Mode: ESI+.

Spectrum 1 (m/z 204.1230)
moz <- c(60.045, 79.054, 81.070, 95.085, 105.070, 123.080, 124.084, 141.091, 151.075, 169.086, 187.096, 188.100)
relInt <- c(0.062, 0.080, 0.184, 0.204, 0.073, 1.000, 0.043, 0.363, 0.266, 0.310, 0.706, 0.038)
assignment <- c(NA, "C6H7+", "C6H9+", "C7H11+", "C8H9+ (loss of CH9NO4)", "C8H11O+ (loss of CH7NO3)", NA, "C8H13O2+ (loss of CH5NO2)", "C9H11O2+ (loss of 2 H2O + NH3)", "C9H13O3+ (loss of H2O + NH3)", "C9H15O4+ (loss of NH3)", NA)
ID: The ion is C9H18NO4+. Confidence 1.00. Retention 110 s.

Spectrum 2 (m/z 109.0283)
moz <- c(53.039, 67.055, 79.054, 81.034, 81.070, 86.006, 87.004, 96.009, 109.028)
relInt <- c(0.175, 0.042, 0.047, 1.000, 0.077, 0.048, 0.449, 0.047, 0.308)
assignment <- c("C4H5+ (loss of C2O2)", NA, NA, "C5H5O+ (loss of CO)", NA, NA, NA, NA, "C6H5O2+ (precursor)")
ID: The ion is C6H5O2+. Confidence 1.00. Retention 68 s.
Candidates, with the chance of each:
  1,4-benzoquinone, O=C1C=CC(=O)C=C1 as [M+H]+ 0.27
  5-Hydroxymethyl-2-furancarboxaldehyde, O=Cc1ccc(CO)o1 as [M+H-H2O]+ 0.10
  1,2-Benzoquinone, O=C1C=CC=CC1=O as [M+H]+ 0.06
  none of these 0.57

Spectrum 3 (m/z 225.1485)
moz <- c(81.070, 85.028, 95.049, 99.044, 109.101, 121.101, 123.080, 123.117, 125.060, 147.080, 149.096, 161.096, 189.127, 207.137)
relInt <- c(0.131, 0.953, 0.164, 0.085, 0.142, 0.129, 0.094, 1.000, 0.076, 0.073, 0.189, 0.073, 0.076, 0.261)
assignment <- c("C6H9+", "C4H5O2+", "C6H7O+", "C5H7O2+", "C8H13+", "C9H13+", "C8H11O+", "C9H15+", "C7H9O2+", "C10H11O+ (loss of C3H10O2)", "C10H13O+ (loss of C3H8O2)", "C11H13O+ (loss of C2H8O2)", "C13H17O+ (loss of 2 H2O)", "C13H19O2+ (loss of H2O)")
ID: The ion is C13H21O3+. Confidence 1.00. Retention 103 s.

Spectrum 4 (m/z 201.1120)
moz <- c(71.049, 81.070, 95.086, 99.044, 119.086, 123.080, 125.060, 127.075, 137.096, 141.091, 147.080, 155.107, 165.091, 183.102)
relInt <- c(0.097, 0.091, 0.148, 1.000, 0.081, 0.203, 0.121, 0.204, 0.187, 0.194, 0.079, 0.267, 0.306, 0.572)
assignment <- c("C4H7O+", "C6H9+", "C7H11+", "C5H7O2+", "C9H11+ (loss of CH6O4)", "C8H11O+ (loss of C2H6O3)", "C7H9O2+ (loss of C3H8O2)", "C7H11O2+ (loss of C3H6O2)", "C9H13O+ (loss of CH2O2 + H2O)", "C8H13O2+ (loss of C2H4O2)", "C10H11O+ (loss of 3 H2O)", "C9H15O2+ (loss of CH2O2)", "C10H13O2+ (loss of 2 H2O)", "C10H15O3+ (loss of H2O)")
ID: The ion is C10H17O4+. Possibly formed in the source. Confidence 1.00. Retention 85 s.

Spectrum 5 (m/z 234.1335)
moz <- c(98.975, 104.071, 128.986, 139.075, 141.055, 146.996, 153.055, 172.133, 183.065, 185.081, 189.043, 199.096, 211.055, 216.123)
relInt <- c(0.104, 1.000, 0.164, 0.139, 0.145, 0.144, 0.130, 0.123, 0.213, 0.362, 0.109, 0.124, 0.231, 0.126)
assignment <- c(NA, "C4H10NO2+", NA, "C8H11O2+ (loss of C2H9NO3)", "C7H9O3+ (loss of C3H11NO2)", NA, "C8H9O3+ (loss of C2H11NO2)", "C9H18NO2+ (loss of CH2O3)", NA, "C9H13O4+ (loss of CH7NO)", NA, "C10H15O4+ (loss of H2O + NH3)", NA, "C10H18NO4+ (loss of H2O)")
ID: The ion is C10H20NO5+. Confidence 0.98. Retention 88 s.
Candidates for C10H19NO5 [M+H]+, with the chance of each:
  Hopantenic acid, CC(C)(CO)C(O)C(=O)NCCCC(=O)O 0.26
  Methyl pantothenate, COC(=O)CCNC(=O)C(O)C(C)(C)CO 0.12
  none of these 0.62

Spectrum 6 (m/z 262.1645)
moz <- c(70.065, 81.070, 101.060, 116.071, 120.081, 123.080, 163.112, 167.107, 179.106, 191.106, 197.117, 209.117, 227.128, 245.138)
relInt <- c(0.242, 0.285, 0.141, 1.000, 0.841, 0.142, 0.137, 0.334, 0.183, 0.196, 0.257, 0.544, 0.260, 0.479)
assignment <- c(NA, "C6H9+", "C5H9O2+", NA, NA, "C8H11O+", "C11H15O+ (loss of CH9NO4)", "C10H15O2+ (loss of C2H9NO3)", "C11H15O2+ (loss of CH9NO3)", "C12H15O2+ (loss of H9NO3)", "C11H17O3+ (loss of CH7NO2)", "C12H17O3+ (loss of 2 H2O + NH3)", "C12H19O4+ (loss of H2O + NH3)", "C12H21O5+ (loss of NH3)")
ID: The ion is C12H24NO5+. Confidence 1.00. Retention 105 s.

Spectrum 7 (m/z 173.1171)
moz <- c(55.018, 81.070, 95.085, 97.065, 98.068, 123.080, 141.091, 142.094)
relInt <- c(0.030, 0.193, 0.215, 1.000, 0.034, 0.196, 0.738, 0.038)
assignment <- c(NA, "C6H9+ (loss of C3H8O3)", "C7H11+ (loss of C2H6O3)", "C6H9O+ (loss of C3H8O2)", NA, "C8H11O+ (loss of CH6O2)", "C8H13O2+ (loss of CH4O)", NA)
ID: The ion is C9H17O3+. Confidence 1.00. Retention 99 s.

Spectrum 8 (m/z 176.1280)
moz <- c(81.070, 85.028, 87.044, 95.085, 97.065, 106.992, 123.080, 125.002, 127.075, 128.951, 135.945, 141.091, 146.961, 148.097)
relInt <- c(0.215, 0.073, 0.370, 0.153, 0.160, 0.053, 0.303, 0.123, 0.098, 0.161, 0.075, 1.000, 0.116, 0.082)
assignment <- c("C6H9+ (loss of C2H9NO3)", "C4H5O2+ (loss of C4H13NO)", "C4H7O2+ (loss of C4H11NO)", "C7H11+ (loss of CH7NO3)", "C6H9O+ (loss of C2H9NO2)", NA, "C8H11O+ (loss of 2 H2O + NH3)", NA, "C7H11O2+ (loss of CH7NO)", NA, NA, "C8H13O2+ (loss of H2O + NH3)", NA, NA)
ID: Ion C8H18NO3+, likely [M+NH4]+ of C8H14O3; structure open. Confidence 0.97. Retention 75 s.

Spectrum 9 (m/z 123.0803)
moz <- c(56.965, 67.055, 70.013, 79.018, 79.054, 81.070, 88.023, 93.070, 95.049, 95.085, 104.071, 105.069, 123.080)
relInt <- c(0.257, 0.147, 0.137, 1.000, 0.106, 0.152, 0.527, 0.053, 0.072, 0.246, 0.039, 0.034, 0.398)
assignment <- c(NA, "C5H7+ (loss of C3H4O)", NA, "C5H3O+ (loss of C3H8)", "C6H7+ (loss of C2H4O)", "C6H9+ (loss of C2H2O)", NA, "C7H9+ (loss of CH2O)", "C6H7O+ (loss of C2H4)", "C7H11+ (loss of CO)", NA, NA, "C8H11O+ (precursor)")
ID: The ion is C8H11O+. Possibly formed in the source. Confidence 1.00. Retention 86 s.

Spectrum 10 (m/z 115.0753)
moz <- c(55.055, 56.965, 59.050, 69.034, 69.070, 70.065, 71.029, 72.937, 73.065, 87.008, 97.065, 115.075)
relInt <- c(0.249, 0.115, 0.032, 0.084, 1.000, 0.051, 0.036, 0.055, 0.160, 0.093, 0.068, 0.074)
assignment <- c("C4H7+ (loss of C2H4O2)", NA, NA, "C4H5O+ (loss of C2H6O)", "C5H9+ (loss of CH2O2)", NA, NA, NA, "C4H9O+ (loss of C2H2O)", NA, "C6H9O+ (loss of H2O)", "C6H11O2+ (precursor)")
ID: Ion C6H11O2+, likely [M+H]+ of C6H10O2; structure open. Likely class: Lactones. Confidence 0.96. Retention 88 s.

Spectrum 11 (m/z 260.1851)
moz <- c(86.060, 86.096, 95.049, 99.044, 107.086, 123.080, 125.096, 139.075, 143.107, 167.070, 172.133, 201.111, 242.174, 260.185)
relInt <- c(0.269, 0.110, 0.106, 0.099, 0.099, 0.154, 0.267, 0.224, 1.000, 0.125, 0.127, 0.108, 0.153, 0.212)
assignment <- c(NA, NA, "C6H7O+", "C5H7O2+", "C8H11+", "C8H11O+", "C8H13O+", "C8H11O2+", "C8H15O2+", NA, "C9H18NO2+ (loss of C4H8O2)", NA, "C13H24NO3+ (loss of H2O)", "C13H26NO4+ (precursor)")
ID: The ion is C13H26NO4+. Confidence 0.99. Retention 89 s.

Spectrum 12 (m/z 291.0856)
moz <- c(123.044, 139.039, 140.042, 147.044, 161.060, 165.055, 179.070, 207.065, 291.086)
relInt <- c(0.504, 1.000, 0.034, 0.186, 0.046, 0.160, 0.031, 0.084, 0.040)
assignment <- c("C7H7O2+", "C7H7O3+", NA, "C9H7O2+", "C10H9O2+", "C9H9O3+", "C10H11O3+", "C11H11O4+ (loss of C4H4O2)", "C15H15O6+ (precursor)")
ID: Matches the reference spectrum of epicatechin. Formula C15H14O6, ion [M+H]+, structure Oc1cc(O)c2c(c1)OC(c1ccc(O)c(O)c1)C(O)C2. Alternative with the same formula: 3`,4,4`,5,7-Pentahydroxyflavan (Oc1cc(O)c2c(c1)OC(c1ccc(O)c(O)c1)CC2O). Belongs to Phenylpropanoids and polyketides > Flavonoids. Retention 87 s.

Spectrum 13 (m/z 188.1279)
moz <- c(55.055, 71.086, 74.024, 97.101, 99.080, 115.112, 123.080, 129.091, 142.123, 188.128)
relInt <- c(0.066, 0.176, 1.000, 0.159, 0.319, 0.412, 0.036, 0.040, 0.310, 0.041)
assignment <- c("C4H7+", "C5H11+", "C2H4NO2+", "C7H13+ (loss of C2H5NO3)", "C6H11O+ (loss of C3H7NO2)", "C7H15O+ (loss of C2H3NO2)", NA, NA, "C8H16NO+ (loss of CH2O2)", "C9H18NO3+ (precursor)")
ID: The ion is C9H18NO3+. Likely class: Carboxylic acids and derivatives. Confidence 1.00. Retention 87 s.

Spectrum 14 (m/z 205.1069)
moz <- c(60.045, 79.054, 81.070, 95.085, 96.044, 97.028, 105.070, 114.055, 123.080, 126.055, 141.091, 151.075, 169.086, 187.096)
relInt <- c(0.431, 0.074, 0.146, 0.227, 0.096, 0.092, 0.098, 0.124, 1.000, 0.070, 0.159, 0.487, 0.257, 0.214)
assignment <- c(NA, "C6H7+", "C6H9+", "C7H11+", NA, "C5H5O2+", "C8H9+", NA, "C8H11O+ (loss of CH6O4)", NA, "C8H13O2+ (loss of CH2O2 + H2O)", "C9H11O2+ (loss of 3 H2O)", "C9H13O3+ (loss of 2 H2O)", "C9H15O4+ (loss of H2O)")
ID: Ion C9H17O5+, likely [M+H]+ of C9H16O5; structure open. Confidence 0.94. Retention 86 s.
Candidates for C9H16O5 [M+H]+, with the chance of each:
  4-hydroxynonanedioic acid, O=C(O)CCCCC(O)CCC(=O)O 0.15
  3-hydroxynonanedioic acid, O=C(O)CCCCCC(O)CC(=O)O (in silico) 0.08
  2-hydroxynonanedioic acid, O=C(O)CCCCCCC(O)C(=O)O 0.07
  none of these 0.70

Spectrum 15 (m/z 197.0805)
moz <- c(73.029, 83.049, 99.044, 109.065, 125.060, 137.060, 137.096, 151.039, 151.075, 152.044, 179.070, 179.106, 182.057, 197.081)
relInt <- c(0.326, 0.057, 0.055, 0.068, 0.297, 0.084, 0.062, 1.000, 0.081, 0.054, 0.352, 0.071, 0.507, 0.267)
assignment <- c("C3H5O2+", "C5H7O+", "C5H7O2+ (loss of C5H6O2)", "C7H9O+ (loss of C3H4O3)", "C7H9O2+ (loss of C3H4O2)", "C8H9O2+ (loss of C2H4O2)", NA, "C8H7O3+ (loss of C2H6O)", "C9H11O2+ (loss of CH2O2)", NA, "C10H11O3+ (loss of H2O)", NA, "C9H10O4+•", "C10H13O4+ (precursor)")
ID: The ion is C10H13O4+. Confidence 1.00. Retention 96 s.

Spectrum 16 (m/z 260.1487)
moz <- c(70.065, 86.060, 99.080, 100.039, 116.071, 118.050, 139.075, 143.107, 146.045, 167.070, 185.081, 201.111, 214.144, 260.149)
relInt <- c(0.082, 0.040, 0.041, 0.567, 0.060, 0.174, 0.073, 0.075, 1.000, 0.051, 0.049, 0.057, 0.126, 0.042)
assignment <- c("C4H8N+", "C4H8NO+", "C6H11O+", "C4H6NO2+", "C5H10NO2+", "C4H8NO3+", "C8H11O2+", "C8H15O2+", "C5H8NO4+", "C9H11O3+ (loss of C3H11NO2)", "C9H13O4+ (loss of C3H9NO)", "C10H17O4+ (loss of C2H5NO)", "C11H20NO3+ (loss of CH2O2)", "C12H22NO5+ (precursor)")
ID: Ion C12H22NO5+, likely [M+H]+ of C12H21NO5; structure open. Likely class: Carboxylic acids and derivatives. Confidence 0.90. Retention 94 s.

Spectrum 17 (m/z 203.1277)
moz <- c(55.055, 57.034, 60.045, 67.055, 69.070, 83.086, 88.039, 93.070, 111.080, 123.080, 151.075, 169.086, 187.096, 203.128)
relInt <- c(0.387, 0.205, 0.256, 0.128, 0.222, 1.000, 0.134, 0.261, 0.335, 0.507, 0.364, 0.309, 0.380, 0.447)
assignment <- c("C4H7+", "C3H5O+", NA, "C5H7+", "C5H9+", "C6H11+", NA, "C7H9+", "C7H11O+ (loss of C3H8O3)", "C8H11O+ (loss of C2H8O3)", "C9H11O2+ (loss of CH8O2)", "C9H13O3+ (loss of CH6O)", "C9H15O4+ (loss of CH4)", "C10H19O4+ (precursor)")
ID: The ion is C10H19O4+. Confidence 1.00. Retention 99 s.

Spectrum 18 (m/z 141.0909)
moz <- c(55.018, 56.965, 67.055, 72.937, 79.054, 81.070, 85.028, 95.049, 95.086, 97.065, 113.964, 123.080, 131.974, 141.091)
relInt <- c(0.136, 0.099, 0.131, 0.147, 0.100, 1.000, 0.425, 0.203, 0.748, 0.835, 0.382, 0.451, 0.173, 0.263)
assignment <- c("C3H3O+ (loss of C5H10O)", NA, "C5H7+ (loss of C3H6O2)", NA, "C6H7+ (loss of C2H6O2)", "C6H9+ (loss of C2H4O2)", "C4H5O2+ (loss of C4H8)", "C6H7O+ (loss of C2H6O)", "C7H11+ (loss of CH2O2)", "C6H9O+ (loss of C2H4O)", NA, "C8H11O+ (loss of H2O)", NA, "C8H13O2+ (precursor)")
ID: The ion is C8H13O2+. Confidence 1.00. Retention 77 s.

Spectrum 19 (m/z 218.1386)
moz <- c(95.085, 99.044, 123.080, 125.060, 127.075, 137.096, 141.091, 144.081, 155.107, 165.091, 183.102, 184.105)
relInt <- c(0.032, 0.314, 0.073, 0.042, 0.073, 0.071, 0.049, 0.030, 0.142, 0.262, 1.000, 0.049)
assignment <- c(NA, "C5H7O2+", "C8H11O+ (loss of C2H9NO3)", "C7H9O2+ (loss of C3H11NO2)", "C7H11O2+ (loss of C3H9NO2)", "C9H13O+ (loss of CH7NO3)", "C8H13O2+ (loss of C2H7NO2)", NA, "C9H15O2+ (loss of CH5NO2)", "C10H13O2+ (loss of 2 H2O + NH3)", "C10H15O3+ (loss of H2O + NH3)", NA)
ID: Ion C10H20NO4+, likely [M+NH4]+ of C10H16O4; structure open. Confidence 0.99. Retention 84 s.
Candidates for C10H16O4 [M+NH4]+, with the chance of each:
  6,9-dioxo-decanoic acid, CC(=O)CCC(=O)CCCCC(=O)O 0.18
  none of these 0.82

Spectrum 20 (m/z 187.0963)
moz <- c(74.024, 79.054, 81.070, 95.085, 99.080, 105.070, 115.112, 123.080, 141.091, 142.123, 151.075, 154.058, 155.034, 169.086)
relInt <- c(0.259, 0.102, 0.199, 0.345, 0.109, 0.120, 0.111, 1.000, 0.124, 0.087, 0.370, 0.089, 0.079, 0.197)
assignment <- c(NA, "C6H7+", "C6H9+", "C7H11+ (loss of C2H4O4)", "C6H11O+ (loss of C3H4O3)", "C8H9+ (loss of CH6O4)", "C7H15O+ (loss of C2O3)", "C8H11O+ (loss of CH2O2 + H2O)", "C8H13O2+ (loss of CH2O2)", NA, "C9H11O2+ (loss of 2 H2O)", NA, NA, "C9H13O3+ (loss of H2O)")
ID: The ion is C9H15O4+. Confidence 0.99. Possibly an in-source product of scan 14. Retention 86 s.

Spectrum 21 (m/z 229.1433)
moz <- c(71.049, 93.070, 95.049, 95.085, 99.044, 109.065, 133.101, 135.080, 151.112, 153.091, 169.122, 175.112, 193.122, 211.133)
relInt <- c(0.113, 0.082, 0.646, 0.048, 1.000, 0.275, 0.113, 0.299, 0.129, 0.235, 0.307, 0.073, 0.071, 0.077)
assignment <- c("C4H7O+", "C7H9+", "C6H7O+", "C7H11+", "C5H7O2+", "C7H9O+", "C10H13+ (loss of C2H8O4)", "C9H11O+ (loss of C3H10O3)", "C10H15O+ (loss of C2H6O3)", "C9H13O2+ (loss of C3H8O2)", "C10H17O2+ (loss of C2H4O2)", "C12H15O+ (loss of 3 H2O)", "C12H17O2+ (loss of 2 H2O)", "C12H19O3+ (loss of H2O)")
ID: Ion C12H21O4+, likely [M+H]+ of C12H20O4; structure open. Confidence 0.97. Retention 103 s.

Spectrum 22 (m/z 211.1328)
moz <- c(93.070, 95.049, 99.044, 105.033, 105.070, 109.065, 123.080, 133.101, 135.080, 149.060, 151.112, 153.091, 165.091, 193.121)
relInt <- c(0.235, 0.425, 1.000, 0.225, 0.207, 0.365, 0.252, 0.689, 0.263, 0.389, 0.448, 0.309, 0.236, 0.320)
assignment <- c("C7H9+", "C6H7O+", "C5H7O2+", "C7H5O+", "C8H9+", "C7H9O+", "C8H11O+ (loss of C4H8O2)", "C10H13+ (loss of C2H6O3)", "C9H11O+ (loss of C3H8O2)", "C9H9O2+ (loss of C3H10O)", "C10H15O+ (loss of C2H4O2)", "C9H13O2+ (loss of C3H6O)", "C10H13O2+ (loss of C2H6O)", NA)
ID: The ion is C12H19O3+. Confidence 1.00. Retention 109 s.

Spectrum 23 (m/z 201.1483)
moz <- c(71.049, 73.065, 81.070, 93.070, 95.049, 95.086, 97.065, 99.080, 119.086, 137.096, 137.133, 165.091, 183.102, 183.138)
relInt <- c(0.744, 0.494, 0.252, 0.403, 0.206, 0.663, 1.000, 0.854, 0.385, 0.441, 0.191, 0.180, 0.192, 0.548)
assignment <- c("C4H7O+", "C4H9O+", "C6H9+", "C7H9+", "C6H7O+", "C7H11+", "C6H9O+", "C6H11O+", "C9H11+ (loss of C2H10O3)", "C9H13O+ (loss of C2H8O2)", "C10H17+ (loss of CH2O2 + H2O)", NA, NA, "C11H19O2+ (loss of H2O)")
ID: The ion is C11H21O3+. Confidence 1.00. Retention 106 s.

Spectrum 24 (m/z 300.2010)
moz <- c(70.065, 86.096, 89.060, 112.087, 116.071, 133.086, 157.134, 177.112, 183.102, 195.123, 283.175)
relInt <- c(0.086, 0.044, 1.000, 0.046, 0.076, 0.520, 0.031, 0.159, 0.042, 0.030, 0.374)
assignment <- c(NA, NA, "C4H9O2+ from *CCOCCO", NA, NA, "C6H13O3+ from *CCOCCOCCO", NA, NA, "C10H15O3+", NA, "C12H27O7+ (loss of NH3)")
ID: [M+NH4]+ of C12H26O7: Hexaethylene glycol, OCCOCCOCCOCCOCCOCCO. Likely class: Organooxygen compounds. Confidence 0.92. Retention 88 s.
Candidates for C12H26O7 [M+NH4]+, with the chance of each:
  Hexaethylene glycol, OCCOCCOCCOCCOCCOCCO 0.92
  none of these 0.08

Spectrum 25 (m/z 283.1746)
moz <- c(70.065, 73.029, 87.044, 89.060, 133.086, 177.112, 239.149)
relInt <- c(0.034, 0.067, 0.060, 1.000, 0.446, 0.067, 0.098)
assignment <- c(NA, NA, "C4H7O2+", "C4H9O2+ from *CCOCCO", "C6H13O3+ from *CCOCCOCCO", "C8H17O4+ from *CCOCCOCCOCCO", "C10H23O6+ (loss of C2H4O)")
ID: Neutral formula C12H26O7 ([M+H]+); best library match Hexaethylene glycol, SMILES OCCOCCOCCOCCOCCOCCO. Stereochemistry is not determined. Compound class: Organic oxygen compounds > Organooxygen compounds. Retention 80 s.

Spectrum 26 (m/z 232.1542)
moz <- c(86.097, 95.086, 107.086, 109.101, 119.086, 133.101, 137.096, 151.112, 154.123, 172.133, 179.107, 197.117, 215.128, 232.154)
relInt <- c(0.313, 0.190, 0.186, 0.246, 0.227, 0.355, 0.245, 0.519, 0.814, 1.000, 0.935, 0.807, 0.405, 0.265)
assignment <- c(NA, "C7H11+", "C8H11+", "C8H13+", "C9H11+", "C10H13+ (loss of CH9NO4)", "C9H13O+ (loss of C2H9NO3)", "C10H15O+ (loss of CH7NO3)", "C9H16NO+ (loss of C2H6O3)", "C9H18NO2+ (loss of C2H4O2)", "C11H15O2+ (loss of 2 H2O + NH3)", "C11H17O3+ (loss of H2O + NH3)", "C11H19O4+ (loss of NH3)", "C11H22NO4+ (precursor)")
ID: The ion is C11H22NO4+. Confidence 1.00. Retention 110 s.

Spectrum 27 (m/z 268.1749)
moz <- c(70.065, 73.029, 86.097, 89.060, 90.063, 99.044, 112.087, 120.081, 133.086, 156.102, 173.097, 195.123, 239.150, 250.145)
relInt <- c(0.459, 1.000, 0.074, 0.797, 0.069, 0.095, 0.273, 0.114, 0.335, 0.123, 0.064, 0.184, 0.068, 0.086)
assignment <- c(NA, "C3H5O2+", NA, "C4H9O2+", NA, "C5H7O2+", NA, NA, "C6H13O3+", "C8H14NO2+", NA, "C8H19O5+ (loss of C3H7NO)", "C10H23O6+ (loss of CH3N)", NA)
ID: The ion is C11H26NO6+. Confidence 1.00. Retention 82 s.

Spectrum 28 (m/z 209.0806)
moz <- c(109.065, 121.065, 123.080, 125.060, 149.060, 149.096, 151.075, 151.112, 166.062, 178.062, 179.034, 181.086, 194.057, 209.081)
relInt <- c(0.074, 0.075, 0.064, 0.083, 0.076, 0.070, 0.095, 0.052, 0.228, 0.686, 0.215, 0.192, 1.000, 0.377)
assignment <- c("C7H9O+", "C8H9O+ (loss of C3H4O3)", "C8H11O+ (loss of C3H2O3)", "C7H9O2+ (loss of C4H4O2)", "C9H9O2+ (loss of C2H4O2)", NA, "C9H11O2+ (loss of C2H2O2)", NA, "C9H10O3+•", "C10H10O3+•", "C9H7O4+ (loss of C2H6)", "C10H13O3+ (loss of CO)", "C10H10O4+•", "C11H13O4+ (precursor)")
ID: Best ion formula, uncertain: C11H13O4+. Confidence 0.88. Retention 94 s.

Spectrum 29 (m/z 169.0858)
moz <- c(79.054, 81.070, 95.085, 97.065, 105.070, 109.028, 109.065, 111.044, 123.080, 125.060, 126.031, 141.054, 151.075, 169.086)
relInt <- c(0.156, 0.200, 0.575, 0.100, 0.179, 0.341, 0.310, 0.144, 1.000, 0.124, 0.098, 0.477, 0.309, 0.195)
assignment <- c("C6H7+ (loss of C3H6O3)", "C6H9+ (loss of C3H4O3)", "C7H11+ (loss of C2H2O3)", "C6H9O+ (loss of C3H4O2)", "C8H9+ (loss of CH2O2 + H2O)", "C6H5O2+ (loss of C3H8O)", "C7H9O+ (loss of C2H4O2)", "C6H7O2+ (loss of C3H6O)", "C8H11O+ (loss of CH2O2)", "C7H9O2+ (loss of C2H4O)", NA, "C7H9O3+ (loss of C2H4)", "C9H11O2+ (loss of H2O)", "C9H13O3+ (precursor)")
ID: The ion is C9H13O3+. Confidence 1.00. Retention 78 s.

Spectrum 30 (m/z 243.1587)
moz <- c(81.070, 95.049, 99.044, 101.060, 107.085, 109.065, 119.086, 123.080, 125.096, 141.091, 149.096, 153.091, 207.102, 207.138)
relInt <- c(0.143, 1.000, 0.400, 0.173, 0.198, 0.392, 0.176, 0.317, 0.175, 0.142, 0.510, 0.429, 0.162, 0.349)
assignment <- c("C6H9+", "C6H7O+", "C5H7O2+", "C5H9O2+", "C8H11+", "C7H9O+", "C9H11+", "C8H11O+", "C8H13O+", "C8H13O2+", "C10H13O+ (loss of C3H10O3)", "C9H13O2+ (loss of C4H10O2)", NA, "C13H19O2+ (loss of 2 H2O)")
ID: The ion is C13H23O4+. Confidence 1.00. Retention 83 s.

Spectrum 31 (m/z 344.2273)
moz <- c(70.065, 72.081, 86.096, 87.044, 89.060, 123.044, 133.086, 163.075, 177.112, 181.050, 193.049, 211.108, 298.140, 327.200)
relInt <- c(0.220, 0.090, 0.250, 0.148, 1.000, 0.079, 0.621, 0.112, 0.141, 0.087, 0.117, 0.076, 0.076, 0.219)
assignment <- c(NA, NA, NA, "C4H7O2+", "C4H9O2+", "C7H7O2+", "C6H13O3+", "C10H11O2+", "C8H17O4+", NA, NA, NA, NA, "C14H31O8+ (loss of NH3)")
ID: The ion is C14H34NO8+. Likely class: Organooxygen compounds. Confidence 1.00. Retention 66 s.

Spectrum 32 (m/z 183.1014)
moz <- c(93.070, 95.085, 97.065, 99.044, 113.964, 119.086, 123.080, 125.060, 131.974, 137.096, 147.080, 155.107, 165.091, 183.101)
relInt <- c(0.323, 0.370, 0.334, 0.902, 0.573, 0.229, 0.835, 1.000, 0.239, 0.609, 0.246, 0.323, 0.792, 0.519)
assignment <- c("C7H9+ (loss of C3H6O3)", "C7H11+ (loss of C3H4O3)", "C6H9O+ (loss of C4H6O2)", "C5H7O2+ (loss of C5H8O)", NA, "C9H11+ (loss of CH2O2 + H2O)", "C8H11O+ (loss of C2H4O2)", "C7H9O2+ (loss of C3H6O)", NA, "C9H13O+ (loss of CH2O2)", "C10H11O+ (loss of 2 H2O)", "C9H15O2+ (loss of CO)", "C10H13O2+ (loss of H2O)", "C10H15O3+ (precursor)")
ID: The ion is C10H15O3+. Confidence 1.00. Retention 73 s.

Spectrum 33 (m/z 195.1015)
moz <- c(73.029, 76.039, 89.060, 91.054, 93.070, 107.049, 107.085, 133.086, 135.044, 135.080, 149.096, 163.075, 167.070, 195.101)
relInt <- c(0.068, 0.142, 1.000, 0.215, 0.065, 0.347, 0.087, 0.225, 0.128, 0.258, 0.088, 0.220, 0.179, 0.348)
assignment <- c("C3H5O2+", NA, NA, "C7H7+", "C7H9+", "C7H7O+ (loss of C4H8O2)", "C8H11+ (loss of C3H4O3)", NA, "C8H7O2+ (loss of C3H8O)", "C9H11O+ (loss of C2H4O2)", "C10H13O+ (loss of CH2O2)", "C10H11O2+ (loss of CH4O)", "C9H11O3+ (loss of C2H4)", "C11H15O3+ (precursor)")
ID: The ion is C11H15O3+. Confidence 1.00. Retention 103 s.

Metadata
Source given for the study: environmental samples
Acquired on: Q Exactive
Preparation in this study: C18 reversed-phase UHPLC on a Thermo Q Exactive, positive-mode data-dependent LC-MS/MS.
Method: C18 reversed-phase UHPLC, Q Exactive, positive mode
Title: EMP 500 Metabolomics
Repository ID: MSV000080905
